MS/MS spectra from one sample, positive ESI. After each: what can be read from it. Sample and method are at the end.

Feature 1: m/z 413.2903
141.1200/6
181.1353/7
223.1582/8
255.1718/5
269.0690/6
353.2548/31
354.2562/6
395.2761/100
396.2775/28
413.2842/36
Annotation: [M+H]+ of Leupeptin analogue LVR (or VLR) (C19H36N6O4); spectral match. N(C(C)=O)C(CC(C)C)C(=O)NC(C(=O)NC(C=O)CCCN=C(N)N)C(C)C A positional isomer or stereoisomer could give the same spectrum. Compound class: Carboxylic acids and derivatives. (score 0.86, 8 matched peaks). Elutes at 1.2 min.
Peaks: 413.2842: C19H37N6O4+ precursor; 395.2761: C19H35N6O3+ loss of H2O; 353.2548: C18H33N4O3+ loss of CH4N2O; 181.1353: C10H17N2O+

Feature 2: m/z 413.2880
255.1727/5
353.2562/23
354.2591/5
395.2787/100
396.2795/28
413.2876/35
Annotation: [M+H]+ of Leupeptin analogue LVR (or VLR) (C19H36N6O4); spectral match. CC(=O)NC(CC(C)C)C(=O)NC(C(=O)NC(C=O)CCCN=C(N)N)C(C)C No standard was run, so an isomer is possible. Class: Organic acids and derivatives > Carboxylic acids and derivatives. Elutes at 1.5 min.
Peaks: 413.2876: C19H37N6O4+ precursor; 395.2787: C19H35N6O3+ loss of H2O; 353.2562: C18H33N4O3+ loss of CH4N2O

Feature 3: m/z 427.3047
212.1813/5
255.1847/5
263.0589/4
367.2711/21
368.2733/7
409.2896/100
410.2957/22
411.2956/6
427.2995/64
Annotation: Ion formula C20H39N6O4+; adduct and structure open. Likely class: Carboxylic acids and derivatives. Elutes at 1.6 min.
Peaks: 427.2995: C20H39N6O4+ precursor; 409.2896: C20H37N6O3+ loss of H2O; 367.2711: C19H35N4O3+ loss of CH4N2O; 255.1847: C17H23N2+

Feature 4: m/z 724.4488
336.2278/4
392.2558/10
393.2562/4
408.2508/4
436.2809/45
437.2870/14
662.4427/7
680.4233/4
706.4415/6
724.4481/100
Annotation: Level 4: C46H56F3N3O | [M+H]+. Elutes at 3.0 min.
Peaks: 724.4481: C46H57F3N3O+ precursor; 706.4415: C46H55F3N3+ loss of H2O; 680.4233: C44H53F3N3+ loss of C2H4O; 392.2558: C24H33F3N+

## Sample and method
Organisms in the study include: Streptomyces cattleya RLe1, Streptomyces mobaraensis RLe3, Streptomyces albospinus RLe7, Streptomyces lividans RLe9
Instrument: micrOTOF-Q II
Preparation in this study: Colonies excised from agar after 96 h, extracted with 1 mL ACN:MeOH or ACN:water, with or without 0.1% formic acid, sonicated. UPLC C18 Kinetex, water/ACN gradient with formic acid, micrOTOF-QII positive ESI.
This injection: medium: solid medium; time: 96 hours
Dataset: Lychnophora ericoides Endophytes Coculture 02
Tags: Lychnophora ericoides, Actinobacteria, Endophytes, Fungi, Streptomyces, Kitasatospora
